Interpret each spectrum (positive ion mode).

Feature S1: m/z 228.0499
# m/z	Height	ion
61.0285	108	C2H5O2+
69.0334	474	C4H5O+
70.0651	108
73.0281	108	C3H5O2+
84.0443	143	C4H6NO+
85.0282	191	C4H5O2+
86.0599	292
87.0440	183	C4H7O2+
97.0286	481	C5H5O2+
101.0231	145	C4H5O3+
105.9351	121
110.0712	403
111.0440	161	C6H7O2+
112.0394	438	C5H6NO2+
115.0391	133	C5H7O3+
122.0237	494	C6H4NO2+
128.9508	424
129.0546	103	C6H9O3+
136.0391	190	C7H6NO2+
138.0558	99
139.0390	436	C7H7O3+
142.0866	156
145.9294	565
151.0755	316
154.0500	142	C7H8NO3+
155.0943	334
156.0772	307
158.0450	424	C6H8NO4+
163.0254	108	C8H5NO3+•
163.9398	361
167.0340	381	C8H7O4+
168.0288	999	C7H6NO4+
182.0453	510	C8H8NO4+
187.9410	107
211.0722	147
228.0495	331	precursor
Composition C9H10NO6+; not identified further. RT 1.5 min.

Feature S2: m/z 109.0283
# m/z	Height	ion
53.0387	201	C4H5+
56.9649	83
61.0072	38
67.0543	268
72.9370	352
77.9983	125
78.9988	64
79.0538	65
79.9962	33
81.0333	999	C5H5O+
81.0697	183
82.0365	40
82.0652	73
86.0079	38
86.9991	36
87.0040	154
88.0041	94
89.0016	36
109.0283	52	precursor
Composition C6H5O2+; not identified further. RT 1.5 min.
Candidates, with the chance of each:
- 0.42 1,4-benzoquinone, O=C1C=CC(=O)C=C1 as [M+H]+
- 0.16 1,2-Benzoquinone, O=C1C=CC=CC1=O as [M+H]+
- 0.04 Pyrogallol, Oc1cccc(O)c1O as [M+H-H2O]+
- 0.04 Hydroxyquinol, Oc1ccc(O)c(O)c1 as [M+H-H2O]+
- 0.34 other

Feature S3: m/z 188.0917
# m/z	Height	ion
82.0652	56	C5H8N+
84.0440	12
86.0965	59	C5H12N+
102.0370	20
113.9637	30
116.9513	28
124.0756	38
128.0705	999	C6H10NO2+
128.9504	10
129.0740	33
141.1102	23
142.0863	354	C7H12NO2+
173.0834	22
188.0917	434	precursor
Composition C8H14NO4+; not identified further. Likely class: Carboxylic acids and derivatives. RT 1.6 min.

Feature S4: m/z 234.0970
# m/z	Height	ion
69.0334	18
72.9368	27
74.0598	14
74.9526	17
83.0489	28	C5H7O+
88.0389	26	C3H6NO2+
90.9473	24
95.0600	20
101.0597	25	C5H9O2+
111.0439	122	C6H7O2+
115.9551	25
116.9629	70
133.9652	21
139.0389	13
142.0859	13
143.9502	26
144.0655	135	C6H10NO3+
144.9940	12
155.0699	172	C8H11O3+
161.9608	13
162.1022	58
170.0448	94	C7H8NO4+
170.0805	60	C8H12NO3+
173.0808	232	C8H13O4+
187.9397	29
188.0557	29	C7H10NO5+
188.0916	501	C8H14NO4+
189.0205	21
189.0942	20
198.0757	137	C9H12NO4+
199.0958	15
216.0861	59	C9H14NO5+
217.1067	372
218.1090	15
222.9629	13
234.0967	999	precursor
Composition C9H16NO6+; not identified further. RT 1.6 min.
Candidates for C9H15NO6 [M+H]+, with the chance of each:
- 0.06 CC(O)C(C(=O)O)N1CC(O)CC1C(=O)O (in silico)
- 0.04 2-[[(1S)-1-carboxyethyl]amino]hexanedioic acid, CC(NC(CCCC(=O)O)C(=O)O)C(=O)O
- 0.90 other

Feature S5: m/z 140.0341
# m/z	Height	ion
67.0542	6
81.0334	7
93.0699	5
94.0287	28	C5H4NO+
95.0126	17
95.0491	6
95.0856	11
98.9611	10
112.0392	479	C5H6NO2+
113.0425	21
122.0235	250	C6H4NO2+
123.0267	15
140.0340	999	precursor
Composition C6H6NO3+; not identified further. May be an in-source fragment. RT 1.6 min.

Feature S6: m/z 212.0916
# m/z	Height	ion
69.0333	51	C4H5O+
71.0125	30
73.0283	22
79.0541	30
81.0334	201	C5H5O+
85.0282	51	C4H5O2+
87.0436	21
89.0598	22
96.0441	20
97.0283	74	C5H5O2+
99.0077	24
105.0333	63	C7H5O+
106.0648	103	C7H8N+
107.0490	320	C7H7O+
109.0283	81	C6H5O2+
112.0390	20
113.0229	20
116.0492	30
123.0437	30
134.0599	637	C8H8NO+
135.0441	105	C8H7O2+
137.0598	119	C8H9O2+
149.0597	169	C9H9O2+
150.0631	21
153.0543	186	C8H9O3+
155.0699	176	C8H11O3+
162.0548	999	C9H8NO2+
163.0387	641	C9H7O3+
166.0861	65	C9H12NO2+
166.0984	19
167.0701	284	C9H11O3+
168.0652	21
194.0811	276	C10H12NO3+
194.1168	29
195.0640	216	C10H11O4+
212.0897	191	precursor
Ion C10H14NO4+, likely [M+H]+ of C10H13NO4; structure open. RT 1.6 min.
Candidates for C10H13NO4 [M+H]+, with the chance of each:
- 0.53 2-amino-1-(4-hydroxy-3,5-dimethoxyphenyl)ethanone, COc1cc(C(=O)CN)cc(OC)c1O
- 0.47 other

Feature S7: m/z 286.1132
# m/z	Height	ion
57.0337	503	C3H5O+
69.0333	16
69.0700	13
70.0651	43
72.0807	11
75.0440	536	C3H7O2+
85.0283	74	C4H5O2+
86.0962	48
93.0545	459	C3H9O3+
94.0580	11
95.0126	69	C5H3O2+
97.0284	16
99.0074	16
103.0387	46	C4H7O3+
106.0285	27
113.0231	30
116.0704	33
123.0073	33
124.0392	150
125.0000	13
137.0595	65	C8H9O2+
141.0181	999	C6H5O4+
142.0214	14
142.0857	12
147.0440	41
159.0288	97	C6H7O5+
179.0703	34
186.0759	252	C8H12NO4+
241.1192	12
251.0751	16
Composition C9H20NO9+; not identified further. RT 1.6 min.

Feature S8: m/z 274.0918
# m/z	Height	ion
84.0442	217	C4H6NO+
96.1047	253
97.0282	663	C5H5O2+
97.9648	228
98.9121	66
109.0284	77	C6H5O2+
114.0550	82	C5H8NO2+
117.9967	54
130.0497	999	C5H8NO3+
132.9792	114
136.0083	70
142.0499	82	C6H8NO3+
164.0702	59	C9H10NO2+
192.0653	250	C10H10NO3+
214.9408	61
226.0507	52
226.0702	167	C10H12NO5+
231.0937	107
236.2803	69
238.0692	626
239.8385	59
239.8798	56
247.2208	81
251.0753	70
254.9502	64
256.0812	75	C11H14NO6+
256.9573	51
258.9405	58
Composition C11H16NO7+; not identified further. RT 1.6 min.
Candidates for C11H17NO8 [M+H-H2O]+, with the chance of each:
- 0.12 N-Fructosyl pyroglutamate, O=C(O)C1CCC(=O)N1CC1(O)OC(CO)C(O)C1O
- 0.07 O=C(O)C1CCC(=O)N1CC1(O)OCC(O)C(O)C1O
- 0.04 O=C(CN1C(=O)CCC1C(=O)O)C(O)C(O)C(O)CO
- 0.77 other

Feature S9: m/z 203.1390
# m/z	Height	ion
69.0335	99	C4H5O+
70.0650	56	C4H8N+
81.0334	58	C5H5O+
84.0442	61	C4H6NO+
85.0283	51	C4H5O2+
86.0964	426	C5H12N+
95.0489	42	C6H7O+
97.0282	51	C5H5O2+
98.0597	37
100.0392	45	C4H6NO2+
105.9345	35
111.0441	56	C6H7O2+
113.0231	64
114.0549	157	C5H8NO2+
115.0391	38
125.0233	113
128.9507	154
130.0501	42	C5H8NO3+
132.1018	372	C6H14NO2+
135.9449	38
140.0702	100	C7H10NO2+
142.0500	99
144.0655	999	C6H10NO3+
145.0689	35
145.9296	199
146.0447	55
149.0235	387
157.0490	42
157.1341	43	C8H17N2O+
158.0812	529	C7H12NO3+
158.1179	49	C8H16NO2+
159.0764	175	C6H11N2O3+
163.9404	154
167.0339	170
186.0757	212
186.0909	44
Ion C9H19N2O3+, likely [M+H]+ of C9H18N2O3; structure open. RT 1.6 min.

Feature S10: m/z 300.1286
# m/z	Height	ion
57.0338	621	C3H5O+
69.0336	91	C4H5O+
71.0127	78	C3H3O2+
71.0490	95	C4H7O+
75.0440	313	C3H7O2+
85.0283	319	C4H5O2+
87.0441	37
93.0546	205	C3H9O3+
95.0494	15
97.0284	395	C5H5O2+
99.0075	81	C4H3O3+
99.0439	148	C5H7O2+
103.0389	999	C4H7O3+
104.0421	15
107.0489	16
110.0714	32
111.0441	39
113.0232	61	C5H5O3+
113.0595	15
115.0390	14
127.0389	20
131.0334	75	C5H7O4+
141.0179	91	C6H5O4+
145.0498	20
151.0390	418	C8H7O3+
152.0426	38
159.0292	14
159.0657	17
169.0494	34
173.0446	37
187.0606	46	C8H11O5+
201.0760	36
215.0547	46	C9H11O6+
219.0854	57	C9H15O6+
228.1139	20
282.1085	33
Ion C10H22NO9+, likely [M+NH4]+ of C10H18O9; structure open. RT 1.7 min.

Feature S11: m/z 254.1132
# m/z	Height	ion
85.0281	16
109.0758	261	C6H9N2+
114.0548	18
120.0808	18
136.0756	17
137.0600	12
142.0858	11
152.1502	11
153.0656	999	C7H9N2O2+
154.0689	40
165.0534	11
179.0449	51	C8H7N2O3+
186.0766	16
197.0555	474	C8H9N2O4+
198.0589	17
208.1089	14
236.0903	15
236.1279	12
254.1122	58	precursor
Ion C11H16N3O4+, likely [M+H]+ of C11H15N3O4; structure open. Likely class: Carboxylic acids and derivatives. RT 1.7 min.

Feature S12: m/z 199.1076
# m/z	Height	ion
57.0700	51	C4H9+
67.0542	59	C5H7+
69.0699	602	C5H9+
70.0651	433	C4H8N+
74.0963	113	C4H12N+
81.0697	145	C6H9+
83.0854	42	C6H11+
84.0443	45	C4H6NO+
88.0753	37
93.0699	42	C7H9+
95.0855	121	C7H11+
96.9607	40
97.0757	40
107.0855	104	C8H11+
111.1166	229	C8H15+
121.1014	100
125.0707	458	C6H9N2O+
128.9505	220
137.0597	126	C8H9O2+
138.0631	200
139.0026	39
139.0391	54	C7H7O3+
140.0343	40
148.0473	55
152.0707	63	C8H10NO2+
152.0819	33
153.1019	999	C8H13N2O+
154.0497	158	C7H8NO3+
154.1062	42
163.1485	101
167.0340	36
171.0757	33
181.0970	611	C9H13N2O2+
181.1584	39
182.0446	298
199.1077	711	precursor
Ion C9H15N2O3+, likely [M+H]+ of C9H14N2O3; structure open. RT 1.7 min.
Candidates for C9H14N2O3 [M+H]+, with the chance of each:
- 0.42 O=C1NC(CCO)C(=O)N2CCCC12
- 0.03 CN1C(=O)C2CCCN2C(=O)C1(C)O
- 0.55 other

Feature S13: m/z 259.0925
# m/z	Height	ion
84.0443	558	C4H6NO+
84.0807	29
86.0959	48	C5H12N+
128.0709	23
130.0497	999	C5H8NO3+
131.0526	36
144.0091	16
146.0255	22
148.0605	30
169.0964	18
181.8784	18
197.0023	21
203.2349	20
214.1437	367
215.1022	204	C9H15N2O4+
241.0820	75	C10H13N2O5+
Composition C10H15N2O6+; not identified further. Likely class: Carboxylic acids and derivatives. RT 1.7 min.

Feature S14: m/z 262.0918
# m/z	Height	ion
57.9347	35
69.0334	301	C4H5O+
79.0541	52	C6H7+
80.9274	45
84.0445	368	C4H6NO+
85.0281	191	C4H5O2+
86.0961	51	C5H12N+
97.0284	999	C5H5O2+
98.9764	41
113.0344	113
114.0548	295	C5H8NO2+
115.0394	173	C5H7O3+
126.0549	234	C6H8NO2+
130.0500	936	C5H8NO3+
136.0353	39
142.0500	174	C6H8NO3+
149.0594	79	C9H9O2+
150.8252	45
157.0464	43
160.0607	57	C6H10NO4+
167.0702	615	C9H11O3+
168.0650	682	C8H10NO3+
172.0602	470	C7H10NO4+
177.0545	430
177.8945	43
180.0648	65	C9H10NO3+
182.0447	264	C8H8NO4+
200.0533	104
200.0685	103	C9H12O5+•
209.0809	206
214.0706	933	C9H12NO5+
215.1470	110
226.0717	51	C10H12NO5+
227.0910	59
244.0933	529
245.0970	46
Ion formula probably C10H16NO7+. RT 1.7 min.

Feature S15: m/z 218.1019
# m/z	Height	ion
67.0544	102	C5H7+
69.0333	27
71.0490	50	C4H7O+
72.0444	132	C3H6NO+
72.0807	78	C4H10N+
83.0491	261	C5H7O+
86.0599	72	C4H8NO+
90.0549	369	C3H8NO2+
93.0334	75	C6H5O+
97.0283	26
98.0598	27
101.0595	117	C5H9O2+
111.0440	922	C6H7O2+
112.0473	53
113.0595	81	C6H9O2+
114.0548	76	C5H8NO2+
126.0551	49	C6H8NO2+
128.0702	59	C6H10NO2+
129.0545	96	C6H9O3+
140.0702	96	C7H10NO2+
141.0546	142	C7H9O3+
144.0654	69	C6H10NO3+
154.0498	30
154.0860	59	C8H12NO2+
155.0701	405	C8H11O3+
156.0741	48
158.0812	116	C7H12NO3+
170.0811	49	C8H12NO3+
172.0603	153	C7H10NO4+
172.0967	144	C8H14NO3+
173.0808	333	C8H13O4+
174.0840	62
182.0451	67
182.0813	322	C9H12NO3+
200.0915	999	C9H14NO4+
218.1034	329	precursor
Ion C9H16NO5+, likely [M+H]+ of C9H15NO5; structure open. RT 1.7 min.

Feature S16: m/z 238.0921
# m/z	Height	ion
59.0492	121	C3H7O+
69.0335	30
81.0335	43	C5H5O+
83.0493	35
84.0443	49
85.0284	41	C4H5O2+
91.0544	29
95.0126	115	C5H3O2+
97.0283	173	C5H5O2+
105.0335	276	C7H5O+
109.0284	65	C6H5O2+
111.0441	30
113.0231	999	C5H5O3+
115.0388	137	C5H7O3+
125.0234	46	C6H5O3+
136.0756	61
137.0598	30
139.0387	126	C7H7O3+
141.0542	45	C7H9O3+
142.0585	52
146.0598	53
147.0434	35
154.0508	37
155.0340	110	C7H7O4+
163.0750	283
165.0540	39
167.0336	521	C8H7O4+
168.0376	31
168.9986	32
175.0746	43
185.0444	235	C8H9O5+
189.0837	31
192.0658	128
192.0874	35
220.0974	45
221.0845	35
Ion C8H16NO7+, likely [M+NH4]+ of C8H12O7; structure open. RT 1.8 min.

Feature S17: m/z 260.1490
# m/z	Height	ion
84.0443	342	C4H6NO+
86.0962	94	C5H12N+
102.0547	20
113.0338	22
130.0497	569	C5H8NO3+
131.0533	46
147.9703	21
148.0596	29
214.1433	999	C11H20NO3+
215.1025	123
215.1465	37
232.2957	22
260.1491	867	precursor
Ion C12H22NO5+, likely [M+H]+ of C12H21NO5; structure open. Likely class: Carboxylic acids and derivatives. RT 1.8 min.

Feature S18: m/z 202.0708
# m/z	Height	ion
60.0445	142	C2H6NO+
67.0542	118	C5H7+
68.0493	125	C4H6N+
71.0490	348	C4H7O+
72.0442	281	C3H6NO+
74.0597	152	C3H8NO+
83.0489	134	C5H7O+
84.0443	379	C4H6NO+
86.0963	593	C5H12N+
95.0491	283	C6H7O+
96.0445	256	C5H6NO+
97.0283	330	C5H5O2+
98.0600	126	C5H8NO+
110.0596	100	C6H8NO+
112.0391	341	C5H6NO2+
113.0233	447	C5H5O3+
113.0596	275	C6H9O2+
114.0549	496	C5H8NO2+
115.0389	132	C5H7O3+
124.0392	442	C6H6NO2+
125.0236	544	C6H5O3+
130.0499	362	C5H8NO3+
132.1019	417
138.0548	113	C7H8NO2+
139.0388	125	C7H7O3+
141.0545	713	C7H9O3+
142.0495	999	C6H8NO3+
143.0340	284	C6H7O4+
143.9593	136
156.0654	103	C7H10NO3+
156.1022	385
157.0494	316	C7H9O4+
160.0604	172	C6H10NO4+
167.0340	895	C8H7O4+
184.0964	868
202.0715	106	precursor
Composition C8H12NO5+; not identified further. RT 1.8 min.
Candidates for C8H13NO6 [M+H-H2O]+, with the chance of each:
- 0.12 CC(=O)NC1C(=O)OC(CO)C(O)C1O
- 0.88 other

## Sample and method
Listed for the study as a whole: Aspergillaceae sp., Meruliaceae sp.
MS platform: Q Exactive Plus
Extract: 50/50 methanol/water
Material: unwetted wood shavings
Title: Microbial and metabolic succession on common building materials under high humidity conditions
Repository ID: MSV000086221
